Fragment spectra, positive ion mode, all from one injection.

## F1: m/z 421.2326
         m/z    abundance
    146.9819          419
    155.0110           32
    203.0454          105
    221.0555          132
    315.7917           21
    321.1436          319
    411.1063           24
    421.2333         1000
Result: Ion C18H39NaO7P+, likely [M+Na]+ of C18H39O7P; structure open. Class: Organic phosphoric acids and derivatives. Retention time: 394 s.
Candidates for C18H39O7P [M+Na]+, with the chance of each: Tri(butoxyethyl)phosphate, CCCCOCCOP(=O)(OCCOCCCC)OCCOCCCC, p=17%; something else, p=83%
Fragment ions: 146.9819: C2H5NaO4P+; 203.0454: C6H13NaO4P+; 221.0555: C6H15NaO5P+; 321.1436: C12H27NaO6P+; 421.2333: C18H39NaO7P+ (precursor)

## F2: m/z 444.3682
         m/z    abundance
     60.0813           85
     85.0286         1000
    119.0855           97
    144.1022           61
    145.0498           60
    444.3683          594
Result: CAR 18:0;O, C25H49NO5, [M+H]+; acylcarnitine by its class-specific fragments. Retention time: 394 s.
Fragment ions: 60.0813: C3H10N+; 85.0286: C4H5O2+; 119.0855: C9H11+; 144.1022: C7H14NO2+; 145.0498: C6H9O4+; 444.3683: C25H50NO5+ (precursor)

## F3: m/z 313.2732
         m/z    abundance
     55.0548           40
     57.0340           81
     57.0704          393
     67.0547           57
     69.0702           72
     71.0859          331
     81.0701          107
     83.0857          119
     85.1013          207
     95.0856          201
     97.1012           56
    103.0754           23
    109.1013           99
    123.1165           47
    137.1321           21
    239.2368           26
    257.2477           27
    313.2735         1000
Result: Ion formula C19H37O3+; adduct and structure open. Class: Glycerolipids. Retention time: 395 s.
Fragment ions: 55.0548: C4H7+; 57.0340: C3H5O+; 57.0704: C4H9+; 67.0547: C5H7+; 69.0702: C5H9+; 71.0859: C5H11+; 81.0701: C6H9+; 83.0857: C6H11+; 85.1013: C6H13+; 95.0856: C7H11+; 97.1012: C7H13+; 103.0754: C5H11O2+; 109.1013: C8H13+; 123.1165: C9H15+; 137.1321: C10H17+; 239.2368: C16H31O+; 257.2477: C16H33O2+; 313.2735: C19H37O3+ (precursor)

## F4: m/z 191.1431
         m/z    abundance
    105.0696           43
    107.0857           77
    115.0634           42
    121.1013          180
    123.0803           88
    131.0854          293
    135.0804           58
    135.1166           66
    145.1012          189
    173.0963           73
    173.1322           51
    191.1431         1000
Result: Ion formula C13H19O+; adduct and structure open. Retention time: 395 s.
Fragment ions: 105.0696: C8H9+; 107.0857: C8H11+; 121.1013: C9H13+; 123.0803: C8H11O+; 131.0854: C10H11+; 135.0804: C9H11O+; 135.1166: C10H15+; 145.1012: C11H13+; 173.1322: C13H17+; 191.1431: C13H19O+ (precursor)

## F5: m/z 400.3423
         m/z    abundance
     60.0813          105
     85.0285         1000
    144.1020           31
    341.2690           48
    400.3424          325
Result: Ion formula C23H46NO4+; adduct and structure open. Class: Fatty Acyls. Retention time: 397 s.
Fragment ions: 60.0813: C3H10N+; 85.0285: C4H5O2+; 341.2690: C20H37O4+; 400.3424: C23H46NO4+ (precursor)

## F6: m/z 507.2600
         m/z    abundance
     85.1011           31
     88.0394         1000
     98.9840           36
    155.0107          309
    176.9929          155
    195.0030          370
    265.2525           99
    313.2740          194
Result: No annotation. Retention time: 398 s.

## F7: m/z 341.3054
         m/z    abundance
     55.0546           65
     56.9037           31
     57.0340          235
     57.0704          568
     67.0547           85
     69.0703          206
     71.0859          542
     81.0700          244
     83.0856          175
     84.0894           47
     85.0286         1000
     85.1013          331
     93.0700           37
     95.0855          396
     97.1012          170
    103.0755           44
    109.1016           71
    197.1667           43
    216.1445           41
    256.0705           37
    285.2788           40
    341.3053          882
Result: Ion formula C21H41O3+; adduct and structure open. Class: Glycerolipids. Retention time: 398 s.
Fragment ions: 55.0546: C4H7+; 57.0340: C3H5O+; 57.0704: C4H9+; 67.0547: C5H7+; 69.0703: C5H9+; 71.0859: C5H11+; 81.0700: C6H9+; 83.0856: C6H11+; 85.0286: C4H5O2+; 85.1013: C6H13+; 95.0855: C7H11+; 97.1012: C7H13+; 103.0755: C5H11O2+; 109.1016: C8H13+; 285.2788: C18H37O2+; 341.3053: C21H41O3+ (precursor)

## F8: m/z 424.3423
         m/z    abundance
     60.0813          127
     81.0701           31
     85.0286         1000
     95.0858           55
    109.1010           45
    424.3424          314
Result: Ion formula C25H46NO4+; adduct and structure open. Class: Fatty Acyls. Retention time: 398 s.
Fragment ions: 60.0813: C3H10N+; 85.0286: C4H5O2+; 95.0858: C7H11+; 109.1010: C8H13+; 424.3424: C25H46NO4+ (precursor)

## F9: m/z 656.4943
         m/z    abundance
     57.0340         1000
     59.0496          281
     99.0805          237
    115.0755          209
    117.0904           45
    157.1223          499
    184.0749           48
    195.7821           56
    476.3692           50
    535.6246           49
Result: Ion C33H70NO11+, likely [M+NH4]+ of C33H66O11; structure open. Class: Organooxygen compounds. Retention time: 400 s.
Candidates for C33H66O11 [M+NH4]+, with the chance of each: C=CCOCC(C)OCC(C)OCC(C)OCC(C)OCC(C)OCC(C)OCC(C)OCC(C)OCC(C)OCC(C)O (in silico), p=10%; C=CCOC(C)COC(C)COC(C)COC(C)COC(C)COC(C)COC(C)COC(C)COC(C)COC(C)CO (in silico), p=8%; CCC(C)(C)C(=O)OCC(C)OCC(C)OCC(C)OCC(C)OCC(C)OCC(C)OCC(C)OCC(C)OCC(C)O, p=3%; C=CCOCCCOCCCOCCCOCCCOCCCOCCCOCCCOCCCOCCCOCC(C)O, p=3%; something else, p=76%
Fragment ions: 57.0340: C3H5O+; 59.0496: C3H7O+; 99.0805: C6H11O+; 115.0755: C6H11O2+; 117.0904: C6H13O2+; 157.1223: C9H17O2+; 184.0749: C12H10NO+

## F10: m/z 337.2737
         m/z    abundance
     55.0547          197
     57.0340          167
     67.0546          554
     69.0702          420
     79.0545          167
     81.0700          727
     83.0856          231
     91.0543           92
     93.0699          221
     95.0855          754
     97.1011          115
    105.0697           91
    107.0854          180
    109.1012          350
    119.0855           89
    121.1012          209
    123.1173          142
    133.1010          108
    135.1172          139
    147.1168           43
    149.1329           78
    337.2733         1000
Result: Ion formula C21H37O3+; adduct and structure open. Retention time: 401 s.
Fragment ions: 55.0547: C4H7+; 57.0340: C3H5O+; 67.0546: C5H7+; 69.0702: C5H9+; 79.0545: C6H7+; 81.0700: C6H9+; 83.0856: C6H11+; 91.0543: C7H7+; 93.0699: C7H9+; 95.0855: C7H11+; 97.1011: C7H13+; 105.0697: C8H9+; 107.0854: C8H11+; 109.1012: C8H13+; 119.0855: C9H11+; 121.1012: C9H13+; 123.1173: C9H15+; 133.1010: C10H13+; 135.1172: C10H15+; 147.1168: C11H15+; 149.1329: C11H17+; 337.2733: C21H37O3+ (precursor)

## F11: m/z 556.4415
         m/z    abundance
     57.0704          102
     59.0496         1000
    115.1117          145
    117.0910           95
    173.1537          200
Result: Ion C28H62NO9+, likely [M+NH4]+ of C28H58O9; structure open. Class: Organooxygen compounds. Retention time: 403 s.
Candidates for C28H58O9 [M+NH4]+, with the chance of each: CCCCOCC(C)OCC(C)OCC(C)OCC(C)OCC(C)OCC(C)OCC(C)OCC(C)O, p=49%; CCCCOC(C)COC(C)COC(C)COC(C)COC(C)COC(C)COC(C)COC(C)CO, p=8%; something else, p=43%
Fragment ions: 57.0704: C4H9+; 59.0496: C3H7O+; 115.1117: C7H15O+; 117.0910: C6H13O2+; 173.1537: C10H21O2+

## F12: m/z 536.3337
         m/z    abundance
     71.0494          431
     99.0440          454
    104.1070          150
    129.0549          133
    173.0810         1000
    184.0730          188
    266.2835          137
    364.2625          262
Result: Ion formula C26H51NO8P+; adduct and structure open. Class: Glycerophospholipids. Retention time: 403 s.
Fragment ions: 71.0494: C4H7O+; 99.0440: C5H7O2+; 104.1070: C5H14NO+; 129.0549: C6H9O3+; 173.0810: C8H13O4+; 184.0730: C5H15NO4P+; 266.2835: C18H36N+; 364.2625: C18H39NO4P+

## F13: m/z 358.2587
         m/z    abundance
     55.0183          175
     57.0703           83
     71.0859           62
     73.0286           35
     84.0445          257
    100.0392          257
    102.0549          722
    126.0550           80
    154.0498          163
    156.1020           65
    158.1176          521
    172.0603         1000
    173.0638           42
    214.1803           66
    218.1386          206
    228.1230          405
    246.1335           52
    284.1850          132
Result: Ion C19H36NO5+, likely [M+H]+ of C19H35NO5; structure open. Class: Carboxylic acids and derivatives. Retention time: 406 s.
Fragment ions: 55.0183: C3H3O+; 57.0703: C4H9+; 71.0859: C5H11+; 84.0445: C4H6NO+; 100.0392: C4H6NO2+; 102.0549: C4H8NO2+; 126.0550: C6H8NO2+; 154.0498: C7H8NO3+; 156.1020: C8H14NO2+; 158.1176: C8H16NO2+; 172.0603: C7H10NO4+; 214.1803: C12H24NO2+; 218.1386: C10H20NO4+; 228.1230: C11H18NO4+; 246.1335: C11H20NO5+; 284.1850: C15H26NO4+

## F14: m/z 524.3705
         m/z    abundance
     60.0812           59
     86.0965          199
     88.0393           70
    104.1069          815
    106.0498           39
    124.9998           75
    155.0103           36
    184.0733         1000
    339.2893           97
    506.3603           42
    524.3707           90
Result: Fragments are those of a lysophosphatidylcholine. Mass fits LPC 18:0, C26H54NO7P, as [M+H]+. Retention time: 408 s.
Fragment ions: 60.0812: C3H10N+; 86.0965: C5H12N+; 88.0393: C3H6NO2+; 104.1069: C5H14NO+; 124.9998: C2H6O4P+; 184.0733: C5H15NO4P+; 339.2893: C21H39O3+; 506.3603: C26H53NO6P+; 524.3707: C26H55NO7P+ (precursor)

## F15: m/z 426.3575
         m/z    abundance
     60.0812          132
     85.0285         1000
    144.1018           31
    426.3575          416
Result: Ion formula C25H48NO4+; adduct and structure open. Class: Fatty Acyls. Retention time: 408 s.
Fragment ions: 60.0812: C3H10N+; 85.0285: C4H5O2+; 426.3575: C25H48NO4+ (precursor)

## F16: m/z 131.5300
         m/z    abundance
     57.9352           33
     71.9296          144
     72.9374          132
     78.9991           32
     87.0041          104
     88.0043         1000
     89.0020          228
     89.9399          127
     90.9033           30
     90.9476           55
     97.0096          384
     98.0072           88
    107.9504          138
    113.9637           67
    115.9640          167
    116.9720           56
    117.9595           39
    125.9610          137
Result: Unassigned. Retention time: 410 s.

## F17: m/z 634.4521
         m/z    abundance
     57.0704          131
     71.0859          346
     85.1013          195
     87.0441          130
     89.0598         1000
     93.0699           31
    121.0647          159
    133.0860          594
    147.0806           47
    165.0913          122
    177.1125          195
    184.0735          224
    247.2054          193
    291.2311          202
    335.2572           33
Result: [M+NH4]+ of Nonoxynol-9 (C33H60O10); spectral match. CCCCCCCCCc1ccc(OCCOCCOCCOCCOCCOCCOCCOCCOCCO)cc1. Belongs to Phenol ethers. Retention time: 411 s.
Fragment ions: 57.0704: C4H9+; 71.0859: C5H11+; 85.1013: C6H13+; 87.0441: C4H7O2+; 89.0598: C4H9O2+; 93.0699: C7H9+; 121.0647: C8H9O+; 133.0860: C6H13O3+; 147.0806: C10H11O+; 165.0913: C10H13O2+; 177.1125: C8H17O4+; 247.2054: C17H27O+; 291.2311: C19H31O2+; 335.2572: C21H35O3+

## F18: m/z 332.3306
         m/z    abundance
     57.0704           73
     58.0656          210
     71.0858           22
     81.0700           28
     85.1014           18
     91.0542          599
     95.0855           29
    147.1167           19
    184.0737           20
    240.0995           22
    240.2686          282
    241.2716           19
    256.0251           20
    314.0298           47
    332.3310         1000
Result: Benzyl-dimethyl-tetradecylammonium, CCCCCCCCCCCCCC[N+](C)(C)Cc1ccccc1 or a close isomer (C23H42N, [M]+). Class: Benzene and substituted derivatives. Retention time: 411 s.
Candidates for C23H42N [M]+, with the chance of each: Benzyl-dimethyl-tetradecylammonium, CCCCCCCCCCCCCC[N+](C)(C)Cc1ccccc1, p=93%; something else, p=7%
Fragment ions: 57.0704: C4H9+; 58.0656: C3H8N+; 81.0700: C6H9+; 91.0542: C7H7+; 95.0855: C7H11+; 240.2686: C16H34N+; 332.3310: C23H42N+ (precursor)

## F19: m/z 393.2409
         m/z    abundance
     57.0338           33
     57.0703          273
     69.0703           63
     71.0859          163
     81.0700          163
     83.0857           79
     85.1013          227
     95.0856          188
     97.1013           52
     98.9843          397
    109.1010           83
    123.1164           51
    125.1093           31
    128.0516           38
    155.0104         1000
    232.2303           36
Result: Ion formula C19H38O6P+; adduct and structure open. Class: Glycerophospholipids. Retention time: 416 s.
Candidates for C19H37O6P [M+H]+, with the chance of each: CPA(16:0/0:0), CCCCCCCCCCCCCCCC(=O)OCC1COP(=O)(O)O1, p=30%; something else, p=70%
Fragment ions: 57.0703: C4H9+; 69.0703: C5H9+; 71.0859: C5H11+; 81.0700: C6H9+; 83.0857: C6H11+; 85.1013: C6H13+; 95.0856: C7H11+; 97.1013: C7H13+; 98.9843: H4O4P+; 109.1010: C8H13+; 123.1164: C9H15+; 155.0104: C3H8O5P+

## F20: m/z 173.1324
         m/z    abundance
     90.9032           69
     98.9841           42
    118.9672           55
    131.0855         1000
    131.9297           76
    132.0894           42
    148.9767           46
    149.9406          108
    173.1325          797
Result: Ion formula C13H17+; adduct and structure open. Retention time: 417 s.
Fragment ions: 131.0855: C10H11+; 173.1325: C13H17+ (precursor)

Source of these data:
Species: Mus musculus
Instrument: Q Exactive
Study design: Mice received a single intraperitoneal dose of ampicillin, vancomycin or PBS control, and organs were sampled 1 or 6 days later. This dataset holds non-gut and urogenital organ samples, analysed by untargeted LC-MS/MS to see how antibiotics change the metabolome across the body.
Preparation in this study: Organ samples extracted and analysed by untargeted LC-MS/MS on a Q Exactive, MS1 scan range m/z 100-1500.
Material: lung
Sex: female
Study: ABX 3D Mouse Plates 22-28
